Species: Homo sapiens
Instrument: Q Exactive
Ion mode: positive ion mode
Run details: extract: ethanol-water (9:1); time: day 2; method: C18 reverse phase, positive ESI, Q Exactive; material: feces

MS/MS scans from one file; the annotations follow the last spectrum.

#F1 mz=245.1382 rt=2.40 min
69.0703/9 = C5H9+
79.0545/16 = C6H7+
81.0702/13 = C6H9+
93.0701/18 = C7H9+
95.0857/11 = C7H11+
107.0856/9 = C8H11+
111.1170/15 = C8H15+
119.0857/9 = C9H11+
121.1013/80 = C9H13+
122.1047/9
135.1170/24 = C10H15+
139.1119/48 = C9H15O+
145.1014/15 = C11H13+
163.1120/41 = C11H15O+ (CH6O4 lost)
167.1069/8 = C10H15O2+ (C2H6O3 lost)
181.1226/15 = C11H17O2+ (CH2O2 + H2O lost)
227.1282/36 = C12H19O4+ (H2O lost)
245.1385/100 = C12H21O5+ (precursor)
#F2 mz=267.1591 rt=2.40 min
69.0339/66 = C4H5O+
85.0651/29 = C5H9O+
99.0442/98 = C5H7O2+
123.0806/43 = C8H11O+
149.0965/36 = C10H13O+
150.0914/94
168.1021/79
181.1227/39 = C11H17O2+ (C4H6O2 lost)
189.1276/40 = C13H17O+ (C2H6O3 lost)
191.1069/41 = C12H15O2+ (C3H8O2 lost)
204.1023/86
207.1384/41 = C13H19O2+ (C2H4O2 lost)
209.1176/100 = C12H17O3+ (C3H6O lost)
231.1384/56 = C15H19O2+ (2 H2O lost)
249.1124/32
249.1488/79 = C15H21O3+ (H2O lost)
250.1077/66
267.1579/72 = C15H23O4+ (precursor)
#F3 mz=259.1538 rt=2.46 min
57.0341/21 = C3H5O+
69.0703/27 = C5H9+
81.0702/36 = C6H9+
93.0701/28 = C7H9+
95.0857/32 = C7H11+
97.0650/17 = C6H9O+
97.1014/20 = C7H13+
101.0599/12 = C5H9O2+
105.0337/20 = C7H5O+
107.0857/12 = C8H11+
121.1014/82 = C9H13+
139.1120/100 = C9H15O+
181.1227/14 = C11H17O2+ (C2H6O3 lost)
185.1177/15 = C10H17O3+ (C3H6O2 lost)
203.1281/85 = C10H19O4+ (C3H4O lost)
225.1491/32
241.1436/23 = C13H21O4+ (H2O lost)
259.1540/77 = C13H23O5+ (precursor)
#F4 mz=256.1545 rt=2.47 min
81.0702/42 = C6H9+
89.0599/77 = C4H9O2+
95.0857/52 = C7H11+
99.0442/56 = C5H7O2+
105.0337/72 = C7H5O+
107.0857/43 = C8H11+
109.1014/42 = C8H13+
121.0287/51 = C7H5O2+
123.0807/42 = C8H11O+
133.0862/45 = C6H13O3+
133.1013/61 = C10H13+
141.0912/100 = C8H13O2+
149.0601/43
179.1068/48 = C11H15O2+ (C2H7NO2 lost)
203.1068/64 = C13H15O2+ (2 H2O + NH3 lost)
221.1178/96 = C13H17O3+ (H2O + NH3 lost)
239.1281/76 = C13H19O4+ (NH3 lost)
239.1498/52
#F5 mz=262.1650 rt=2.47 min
67.0546/7 = C5H7+
81.0701/6 = C6H9+
109.1013/12 = C8H13+
111.0442/28 = C6H7O2+
123.1169/12 = C9H15+
135.1169/7 = C10H15+
145.1013/6 = C11H13+
153.1276/11 = C10H17O+
163.1120/32 = C11H15O+ (CH9NO4 lost)
173.0963/7 = C12H13O+ (H11NO4 lost)
181.1225/42 = C11H17O2+ (CH7NO3 lost)
182.1258/6
187.1330/7 = C10H19O3+ (C2H5NO2 lost)
191.1068/61 = C12H15O2+ (H9NO3 lost)
192.1102/9
209.1174/23 = C12H17O3+ (2 H2O + NH3 lost)
227.1282/100 = C12H19O4+ (H2O + NH3 lost)
228.1315/16

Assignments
F1 (245.1382): Likely formula C12H20O5 ([M+H]+, ion C12H21O5+). (p = 0.94).
Candidates for C12H20O5 [M+H]+, with the chance of each: Pandangolide 1a, CC1CCCCCC(O)C(=O)C(O)CC(=O)O1: 0.09 | 6-[5-(carboxymethyl)oxolan-2-yl]hexanoic acid, O=C(O)CCCCCC1CCC(CC(=O)O)O1: 0.05 | O=C(O)CCCCCCCC1OC(=O)CC1O: 0.03 | none of these: 0.83
F2 (267.1591): The ion is C15H23O4+.
F3 (259.1538): Likely formula C13H22O5 ([M+H]+, ion C13H23O5+). (p = 0.79).
Candidates for C13H22O5 [M+H]+, with the chance of each: 10-(oxiran-2-ylmethoxy)-10-oxodecanoic acid, O=C(O)CCCCCCCCC(=O)OCC1CO1: 0.09 | O=C1CCCCCCCCC(=O)OCC(O)CO1 (in silico): 0.03 | none of these: 0.88
F4 (256.1545): Likely formula C13H18O4 ([M+NH4]+, ion C13H22NO4+).
F5 (262.1650): Likely formula C12H20O5 ([M+NH4]+, ion C12H24NO5+). (p = 0.99).
Candidates for C12H20O5 [M+NH4]+, with the chance of each: 4-Oxododecanedioic acid, O=C(O)CCCCCCCC(=O)CCC(=O)O: 0.30 | 6-Oxododecanedioic acid, O=C(O)CCCCCC(=O)CCCCC(=O)O: 0.04 | none of these: 0.66
